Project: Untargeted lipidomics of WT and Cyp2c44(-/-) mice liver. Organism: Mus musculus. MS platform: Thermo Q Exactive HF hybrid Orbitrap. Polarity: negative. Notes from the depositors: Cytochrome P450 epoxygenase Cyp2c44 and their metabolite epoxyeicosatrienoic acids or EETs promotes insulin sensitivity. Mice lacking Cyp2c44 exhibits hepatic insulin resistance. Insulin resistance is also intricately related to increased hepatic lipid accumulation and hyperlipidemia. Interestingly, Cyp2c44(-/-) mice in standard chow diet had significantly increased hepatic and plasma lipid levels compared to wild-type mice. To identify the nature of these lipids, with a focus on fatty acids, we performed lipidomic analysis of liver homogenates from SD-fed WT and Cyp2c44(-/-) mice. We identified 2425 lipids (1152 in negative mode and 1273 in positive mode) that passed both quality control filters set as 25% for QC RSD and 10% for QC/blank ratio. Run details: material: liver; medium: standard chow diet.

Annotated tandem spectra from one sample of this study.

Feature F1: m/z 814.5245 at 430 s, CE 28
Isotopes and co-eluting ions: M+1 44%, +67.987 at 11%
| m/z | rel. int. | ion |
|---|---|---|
| 78.9587 | 14 | O3P- |
| 140.0121 | 9 | C2H7NO4P- |
| 255.2329 | 10 | C16H31O2- |
| 283.2651 | 100 | C18H35O2- |
| 293.2134 | 13 | C18H29O3- |
| 351.2197 | 23 |  |
| 465.3062 | 19 |  |
| 466.3083 | 11 | C26H45NO4P- |
| 754.5028 | 10 | C41H73NO9P- (C2H4O2 lost) |
| 814.5244 | 95 | C43H77NO11P- (precursor) |
Call: C43H77NO11P-; most likely C43H78NO11P as [M-H]-. No structure assigned. Estimated probability 0.95.

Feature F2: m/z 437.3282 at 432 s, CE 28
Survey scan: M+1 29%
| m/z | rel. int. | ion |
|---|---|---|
| 59.0140 | 3 |  |
| 83.0498 | 3 |  |
| 109.0299 | 10 | C6H5O2- |
| 111.0455 | 19 | C6H7O2- |
| 153.0560 | 100 | C8H9O3- |
| 154.0592 | 2 |  |
| 255.2328 | 3 |  |
| 283.2649 | 56 | C18H35O2- (C8H10O3 lost) |
| 284.2687 | 3 |  |
| 393.3691 | 5 |  |
Call: The ion is C26H45O5-. Estimated probability 0.93.

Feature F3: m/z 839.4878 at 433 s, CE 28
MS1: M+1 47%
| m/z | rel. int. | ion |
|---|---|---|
| 59.0141 | 10 | C2H3O2- |
| 152.9962 | 10 | C3H6O5P- |
| 229.1969 | 4 | C17H25- |
| 257.2278 | 13 | C19H29- |
| 283.2406 | 16 |  |
| 301.2182 | 57 | C20H29O2- |
| 302.2213 | 4 |  |
| 327.2338 | 40 | C22H31O2- |
| 328.2374 | 4 |  |
| 839.4894 | 100 | C48H72O10P- (precursor) |
Call: [M-H]- of PG 20:5_22:6, C48H73O10P (rule-based lipid annotation).

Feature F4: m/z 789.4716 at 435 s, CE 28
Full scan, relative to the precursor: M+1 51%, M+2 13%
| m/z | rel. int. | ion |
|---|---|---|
| 59.0140 | 5 | C2H3O2- |
| 78.9585 | 3 |  |
| 152.9958 | 7 | C3H6O5P- |
| 251.2020 | 100 | C16H27O2- |
| 252.2063 | 6 |  |
| 255.2329 | 4 | C16H31O2- |
| 279.2334 | 5 | C18H31O2- |
| 283.2393 | 9 |  |
| 327.2342 | 23 | C22H31O2- |
| 789.4711 | 62 | C44H70O10P- (precursor) |
Call: PG 16:2_22:6, C44H71O10P, [M-H]-; phosphatidylglycerol (or its isomer BMP) by its class-specific fragments.

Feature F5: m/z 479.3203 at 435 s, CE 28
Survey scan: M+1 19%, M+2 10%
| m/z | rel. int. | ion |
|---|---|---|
| 61.9883 | 3 |  |
| 96.9605 | 12 | HO4S- |
| 97.0664 | 1 | C6H9O- |
| 213.1079 | 3 |  |
| 255.2333 | 2 | C16H31O2- |
| 283.2646 | 15 | C18H35O2- (C10H12O2S lost) |
| 300.9628 | 2 |  |
| 435.4223 | 8 |  |
| 437.4012 | 2 |  |
| 479.3208 | 100 | C28H47O4S- (precursor) |
Call: The ion is C28H47O4S-. Estimated probability 0.96.

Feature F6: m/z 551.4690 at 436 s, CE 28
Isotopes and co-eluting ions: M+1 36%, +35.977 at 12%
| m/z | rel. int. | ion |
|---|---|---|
| 57.0348 | 2 | C3H5O- |
| 59.0141 | 1 | C2H3O2- |
| 87.0089 | 9 | C3H3O3- |
| 465.4317 | 7 | C30H57O3- (C4H6O2 lost) |
| 489.4688 | 6 | C33H61O2- (CH2O3 lost) |
| 505.4640 | 7 | C33H61O3- (CH2O2 lost) |
| 507.4797 | 2 | C33H63O3- (CO2 lost) |
| 515.4481 | 4 | C34H59O3- (2 H2O lost) |
| 533.4583 | 7 | C34H61O4- (H2O lost) |
| 551.4692 | 100 | C34H63O5- (precursor) |
Call: The ion is C34H63O5-. Estimated probability 0.99.

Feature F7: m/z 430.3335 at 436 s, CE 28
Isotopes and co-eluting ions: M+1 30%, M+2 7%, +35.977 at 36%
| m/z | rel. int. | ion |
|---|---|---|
| 61.9883 | 2 |  |
| 87.0087 | 2 |  |
| 91.0556 | 9 | C7H7- |
| 112.9858 | 2 |  |
| 147.0455 | 14 | C9H7O2- |
| 164.0719 | 55 | C9H10NO2- |
| 282.2812 | 14 | C18H36NO- (C9H8O2 lost) |
| 294.2816 | 3 | C19H36NO- (C8H8O2 lost) |
| 300.9663 | 3 |  |
| 430.3333 | 100 | C27H44NO3- (precursor) |
Call: The ion is C27H44NO3-. Estimated probability 1.00.

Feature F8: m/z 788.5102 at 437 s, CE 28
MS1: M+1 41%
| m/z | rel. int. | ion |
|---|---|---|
| 78.9588 | 7 |  |
| 140.0121 | 10 |  |
| 196.0388 | 6 | C5H11NO5P- |
| 249.1864 | 29 | C16H25O2- |
| 275.1658 | 8 | C17H23O3- |
| 281.2132 | 10 | C17H29O3- |
| 283.2650 | 81 | C18H35O2- |
| 293.1766 | 100 | C17H25O4- |
| 325.2029 | 67 | C18H29O5- |
| 788.5099 | 60 | C41H75NO11P- (precursor) |
Call: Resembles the [M-H]- spectrum of PE 34:3;O3 (m/z 760.4770); the precursor differs by +C2H4. Likely C41H76NO11P, observed as [M-H]-. Most simply C2H4 more (chain two carbons longer, or two methyls), position undetermined. Treat the relationship as a lead only.

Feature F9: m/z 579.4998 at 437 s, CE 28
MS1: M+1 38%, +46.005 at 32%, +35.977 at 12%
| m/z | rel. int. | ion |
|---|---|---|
| 57.0348 | 3 | C3H5O- |
| 59.0141 | 4 | C2H3O2- |
| 73.0290 | 5 | C3H5O2- |
| 277.1246 | 4 |  |
| 517.5035 | 6 |  |
| 519.4833 | 6 |  |
| 520.3782 | 4 |  |
| 535.5115 | 4 | C35H67O3- (CO2 lost) |
| 561.4891 | 9 | C36H65O4- (H2O lost) |
| 579.5006 | 100 | C36H67O5- (precursor) |
Call: The ion is C36H67O5-. Estimated probability 0.96.

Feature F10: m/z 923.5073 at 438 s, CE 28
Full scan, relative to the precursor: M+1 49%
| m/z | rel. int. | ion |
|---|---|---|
| 78.9587 | 29 | O3P- |
| 96.9699 | 3 |  |
| 152.9961 | 100 | C3H6O5P- |
| 171.0067 | 4 | C3H8O6P- |
| 255.2332 | 3 |  |
| 279.2334 | 13 | C18H31O2- |
| 347.2593 | 3 |  |
| 433.2365 | 15 | C21H38O7P- |
| 843.5980 | 3 |  |
| 923.5076 | 46 | C45H81O15P2- (precursor) |
Call: C45H82O15P2, [M-H]-: *OCC(O)COP(=O)(O)OCC(O)COP(=O)(O)OCC(O)CO* with * = 2 chains, 36:4 in total or an isomer (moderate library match).

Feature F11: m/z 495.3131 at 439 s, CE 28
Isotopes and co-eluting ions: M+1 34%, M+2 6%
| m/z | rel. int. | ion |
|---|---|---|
| 59.0141 | 12 | C2H3O2- |
| 263.1303 | 7 | C15H19O4- |
| 355.2657 | 17 | C24H35O2- (C7H8O3 lost) |
| 357.1705 | 9 | C21H25O5- (C10H18 lost) |
| 369.2445 | 12 | C24H33O3- (C7H10O2 lost) |
| 381.2437 | 19 | C25H33O3- (C6H10O2 lost) |
| 399.2549 | 65 | C25H35O4- (C6H8O lost) |
| 400.2575 | 5 |  |
| 435.3871 | 14 |  |
| 495.3117 | 100 | C31H43O5- (precursor) |
Call: C31H43O5-; most likely C31H44O5 as [M-H]-. No structure assigned. Estimated probability 0.77.

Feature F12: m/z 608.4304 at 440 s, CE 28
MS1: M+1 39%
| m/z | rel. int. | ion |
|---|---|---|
| 60.9349 | 2 |  |
| 61.9881 | 4 |  |
| 78.9587 | 15 | O3P- |
| 168.0434 | 11 | C4H11NO4P- |
| 300.9483 | 3 |  |
| 459.3258 | 9 | C25H48O5P- (C6H15NO3 lost) |
| 548.4096 | 100 | C29H59NO6P- (C2H4O2 lost) |
| 549.4119 | 10 |  |
| 608.4304 | 8 | C31H63NO8P- (precursor) |
Call: The ion is C31H63NO8P-. Estimated probability 0.98.

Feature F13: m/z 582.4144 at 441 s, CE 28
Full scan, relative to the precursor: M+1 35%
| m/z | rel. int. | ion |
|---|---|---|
| 58.0443 | 3 |  |
| 78.9587 | 16 | O3P- |
| 168.0434 | 11 | C4H11NO4P- |
| 433.3098 | 8 | C23H46O5P- (C6H15NO3 lost) |
| 522.3936 | 100 | C27H57NO6P- (C2H4O2 lost) |
| 523.3972 | 9 |  |
| 582.4138 | 8 | C29H61NO8P- (precursor) |
Call: The ion is C29H61NO8P-. Estimated probability 0.99.

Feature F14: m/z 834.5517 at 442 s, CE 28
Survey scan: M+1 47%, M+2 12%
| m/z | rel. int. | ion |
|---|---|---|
| 78.9587 | 17 |  |
| 195.1386 | 9 | C12H19O2- |
| 223.1341 | 15 | C13H19O3- |
| 255.2332 | 100 | C16H31O2- |
| 293.2128 | 99 | C18H29O3- |
| 307.2282 | 9 | C19H31O3- |
| 756.5194 | 27 |  |
| 770.5330 | 9 |  |
| 774.5309 | 34 |  |
| 834.5442 | 16 | C43H81NO12P- (precursor) |
Call: Tentative: PC 34:2;O2 (C42H80NO10P, [M+HCOO]-).

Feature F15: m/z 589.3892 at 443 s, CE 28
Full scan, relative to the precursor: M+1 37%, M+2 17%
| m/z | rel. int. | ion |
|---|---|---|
| 130.0335 | 9 | C5H8NOS- |
| 146.0827 | 34 | C6H12NO3- |
| 147.0603 | 3 |  |
| 217.1195 | 19 | C9H17N2O4- |
| 259.1122 | 3 |  |
| 277.1234 | 100 |  |
| 278.1255 | 5 |  |
| 282.2813 | 6 | C18H36NO- |
| 283.2648 | 14 | C18H35O2- |
| 543.3839 | 13 | C29H55N2O5S- (CH2O2 lost) |
Call: The ion is C30H57N2O7S-. Estimated probability 0.98.

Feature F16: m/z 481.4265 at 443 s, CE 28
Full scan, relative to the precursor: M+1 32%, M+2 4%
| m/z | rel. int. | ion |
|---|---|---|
| 213.0308 | 1 |  |
| 213.0560 | 2 |  |
| 284.2677 | 1 |  |
| 419.4273 | 21 | C29H55O- (CH2O3 lost) |
| 420.4285 | 2 |  |
| 423.3868 | 2 |  |
| 435.4212 | 2 | C29H55O2- (CH2O2 lost) |
| 463.4165 | 19 | C30H55O3- (H2O lost) |
| 464.4194 | 2 |  |
| 481.4270 | 100 | C30H57O4- (precursor) |
Call: The ion is C30H57O4-. Estimated probability 1.00.

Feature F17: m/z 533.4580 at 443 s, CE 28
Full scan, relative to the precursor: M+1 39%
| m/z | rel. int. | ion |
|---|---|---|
| 57.0349 | 1 |  |
| 300.9608 | 2 |  |
| 471.4532 | 1 |  |
| 489.4684 | 39 | C33H61O2- (CO2 lost) |
| 489.5511 | 1 |  |
| 490.4711 | 4 |  |
| 499.5829 | 1 |  |
| 515.4490 | 2 | C34H59O3- (H2O lost) |
| 533.4587 | 100 | C34H61O4- (precursor) |
Call: The ion is C34H61O4-. This ion alone may not settle the call. Estimated probability 0.96.

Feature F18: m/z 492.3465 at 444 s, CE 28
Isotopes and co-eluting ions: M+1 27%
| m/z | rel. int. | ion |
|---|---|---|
| 78.9587 | 32 | O3P- |
| 122.0022 | 1 |  |
| 140.0122 | 22 | C2H7NO4P- |
| 152.9962 | 2 | C3H6O5P- |
| 196.0383 | 37 | C5H11NO5P- |
| 295.3014 | 22 | C20H39O- (C5H12NO5P lost) |
| 296.3052 | 2 |  |
| 300.9481 | 2 |  |
| 431.2927 | 4 | C23H44O5P- (C2H7NO lost) |
| 492.3470 | 100 | C25H51NO6P- (precursor) |
Call: The ion is C25H51NO6P-. Likely class: Glycerophospholipids. Estimated probability 1.00.

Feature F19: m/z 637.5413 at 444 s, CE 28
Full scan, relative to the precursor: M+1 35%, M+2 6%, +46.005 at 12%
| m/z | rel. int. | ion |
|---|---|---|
| 57.0347 | 27 | C3H5O- |
| 59.0141 | 14 | C2H3O2- |
| 73.0288 | 6 | C3H5O2- |
| 113.0613 | 20 | C6H9O2- |
| 255.2343 | 19 | C16H31O2- |
| 465.4324 | 60 | C30H57O3- (C9H16O3 lost) |
| 505.4632 | 11 | C33H61O3- (C6H12O3 lost) |
| 521.4559 | 15 |  |
| 619.5281 | 7 |  |
| 637.5426 | 100 | C39H73O6- (precursor) |
Call: Ion C39H73O6-; neutral C39H74O6, RDBE 3; structure open.

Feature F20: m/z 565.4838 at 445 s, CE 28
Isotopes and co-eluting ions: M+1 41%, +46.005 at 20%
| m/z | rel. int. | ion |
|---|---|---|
| 57.0348 | 7 | C3H5O- |
| 59.0141 | 100 | C2H3O2- |
| 87.0088 | 12 | C3H3O3- |
| 300.9469 | 6 |  |
| 479.4516 | 8 |  |
| 503.4886 | 9 |  |
| 505.4666 | 10 |  |
| 507.4452 | 6 |  |
| 519.4781 | 11 | C34H63O3- (CH2O2 lost) |
| 547.4773 | 16 |  |
Call: The ion is C35H65O5-. Estimated probability 0.99.

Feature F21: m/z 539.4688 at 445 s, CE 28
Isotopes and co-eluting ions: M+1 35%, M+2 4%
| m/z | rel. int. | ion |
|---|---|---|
| 73.0289 | 8 | C3H5O2- |
| 449.4366 | 9 | C30H57O2- (C3H6O3 lost) |
| 461.4377 | 8 | C31H57O2- (C2H6O3 lost) |
| 465.4320 | 17 | C30H57O3- (C3H6O2 lost) |
| 479.4497 | 19 |  |
| 505.4638 | 67 |  |
| 506.4669 | 7 |  |
| 521.4584 | 100 | C33H61O4- (H2O lost) |
| 522.4628 | 12 |  |
| 539.4690 | 60 | C33H63O5- (precursor) |
Call: The ion is C33H63O5-. Estimated probability 0.98.

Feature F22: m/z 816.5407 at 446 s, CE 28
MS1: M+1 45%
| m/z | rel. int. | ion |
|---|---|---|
| 113.0976 | 6 | C7H13O- |
| 168.0437 | 5 | C4H11NO4P- |
| 255.2334 | 51 | C16H31O2- |
| 293.2130 | 100 | C18H29O3- |
| 294.2163 | 6 |  |
| 307.2289 | 8 | C19H31O3- |
| 756.5198 | 47 | C41H75NO9P- (C2H4O2 lost) |
| 757.5216 | 7 |  |
| 770.5353 | 12 | C42H77NO9P- (CH2O2 lost) |
| 816.5318 | 10 | C43H79NO11P- (precursor) |
Call: The ion is C43H79NO11P-. Likely class: Glycerophospholipids. Estimated probability 0.99.

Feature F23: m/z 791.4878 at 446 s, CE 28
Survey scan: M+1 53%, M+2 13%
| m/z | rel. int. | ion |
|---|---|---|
| 59.0142 | 3 |  |
| 152.9962 | 5 | C3H6O5P- |
| 213.1677 | 2 |  |
| 257.2279 | 9 | C19H29- |
| 277.2176 | 9 | C18H29O2- |
| 279.2334 | 100 | C18H31O2- |
| 280.2366 | 7 |  |
| 301.2182 | 35 | C20H29O2- |
| 303.2337 | 5 | C20H31O2- |
| 791.4884 | 48 | C44H72O10P- (precursor) |
Call: Level 3: PG 18:2_20:5 | C44H73O10P | [M-H]-.

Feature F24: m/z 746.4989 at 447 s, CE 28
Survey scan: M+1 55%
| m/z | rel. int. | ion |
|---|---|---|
| 61.9883 | 7 |  |
| 78.9588 | 8 | O3P- |
| 113.0977 | 10 | C7H13O- |
| 140.0124 | 8 | C2H7NO4P- |
| 223.1348 | 21 | C13H19O3- |
| 255.2334 | 72 | C16H31O2- |
| 293.2129 | 100 | C18H29O3- |
| 452.2803 | 7 | C21H43NO7P- |
| 728.4863 | 18 | C39H71NO9P- (H2O lost) |
| 746.4977 | 20 | C39H73NO10P- (precursor) |
Call: [M-H]- of PE 34:2;O2, C39H74NO10P. Estimated probability 0.97.

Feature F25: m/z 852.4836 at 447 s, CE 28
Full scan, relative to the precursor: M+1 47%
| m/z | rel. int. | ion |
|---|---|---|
| 78.9587 | 52 | O3P- |
| 96.9698 | 9 | H2O4P- |
| 152.9962 | 100 | C3H6O5P- |
| 281.2490 | 5 | C18H33O2- |
| 283.2380 | 17 |  |
| 301.2182 | 24 | C20H29O2- |
| 327.2336 | 34 | C22H31O2- |
| 463.2260 | 12 | C25H36O6P- |
| 765.4517 | 44 | C45H66O8P- (C3H5NO2 lost) |
| 852.4841 | 62 | C48H71NO10P- (precursor) |
Call: Fragments are those of a phosphatidylserine. Mass fits PS 20:5_22:6, C48H72NO10P, as [M-H]-.

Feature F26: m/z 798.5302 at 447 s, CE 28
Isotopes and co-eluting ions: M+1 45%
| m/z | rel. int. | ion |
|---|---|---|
| 61.9883 | 8 |  |
| 78.9587 | 10 | O3P- |
| 140.0119 | 8 | C2H7NO4P- |
| 199.1344 | 9 | C11H19O3- |
| 255.2334 | 12 | C16H31O2- |
| 281.2494 | 47 | C18H33O2- |
| 300.9709 | 8 |  |
| 319.2289 | 13 | C20H31O3- |
| 337.2395 | 100 | C20H33O4- |
| 798.5291 | 55 | C43H77NO10P- (precursor) |
Call: [M-H]- of PE 38:4;O2, C43H78NO10P. Estimated probability 0.94.

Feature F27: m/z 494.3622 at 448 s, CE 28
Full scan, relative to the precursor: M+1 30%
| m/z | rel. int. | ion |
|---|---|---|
| 54.9297 | 2 |  |
| 54.9332 | 1 |  |
| 78.9587 | 23 | O3P- |
| 96.9606 | 1 |  |
| 140.0122 | 20 | C2H7NO4P- |
| 196.0383 | 1 |  |
| 300.9558 | 1 |  |
| 433.3097 | 14 | C23H46O5P- (C2H7NO lost) |
| 434.3145 | 1 |  |
| 494.3625 | 100 | C25H53NO6P- (precursor) |
Call: C25H53NO6P-; most likely C25H54NO6P as [M-H]-. No structure assigned. Estimated probability 0.97.

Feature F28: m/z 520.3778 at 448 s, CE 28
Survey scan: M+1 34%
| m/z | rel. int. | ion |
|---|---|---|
| 57.0348 | 1 | C3H5O- |
| 61.9882 | 1 |  |
| 78.9587 | 24 | O3P- |
| 130.1020 | 1 |  |
| 140.0121 | 20 | C2H7NO4P- |
| 300.9786 | 1 |  |
| 459.3257 | 13 | C25H48O5P- (C2H7NO lost) |
| 460.3320 | 2 |  |
| 477.4734 | 1 |  |
| 520.3780 | 100 | C27H55NO6P- (precursor) |
Call: The ion is C27H55NO6P-. Estimated probability 0.95.

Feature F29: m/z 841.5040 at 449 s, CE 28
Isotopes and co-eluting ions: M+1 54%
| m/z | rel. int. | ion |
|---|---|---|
| 59.0141 | 7 | C2H3O2- |
| 152.9960 | 8 | C3H6O5P- |
| 229.1957 | 4 |  |
| 259.2432 | 9 | C19H31- |
| 283.2428 | 19 | C21H31- |
| 303.2338 | 95 | C20H31O2- |
| 304.2372 | 6 |  |
| 327.2337 | 42 | C22H31O2- |
| 328.2362 | 3 |  |
| 841.5042 | 100 | C48H74O10P- (precursor) |
Call: Fragments are those of a phosphatidylglycerol (or its isomer BMP). Mass fits PG 20:4_22:6, C48H75O10P, as [M-H]-. Chain lengths come from the fragments; sn-positions and double-bond positions are open.

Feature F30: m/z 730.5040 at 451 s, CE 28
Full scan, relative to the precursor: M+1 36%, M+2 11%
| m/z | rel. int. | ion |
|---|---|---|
| 61.9883 | 27 |  |
| 140.0116 | 7 | C2H7NO4P- |
| 195.1391 | 18 | C12H19O2- |
| 255.2334 | 63 | C16H31O2- |
| 277.2184 | 15 | C18H29O2- |
| 279.2316 | 9 |  |
| 294.2173 | 7 |  |
| 295.2285 | 100 | C18H31O3- |
| 300.9756 | 14 |  |
| 730.5040 | 80 | C39H73NO9P- (precursor) |
Call: The ion is C39H73NO9P-. Likely class: Glycerophospholipids. Estimated probability 1.00.
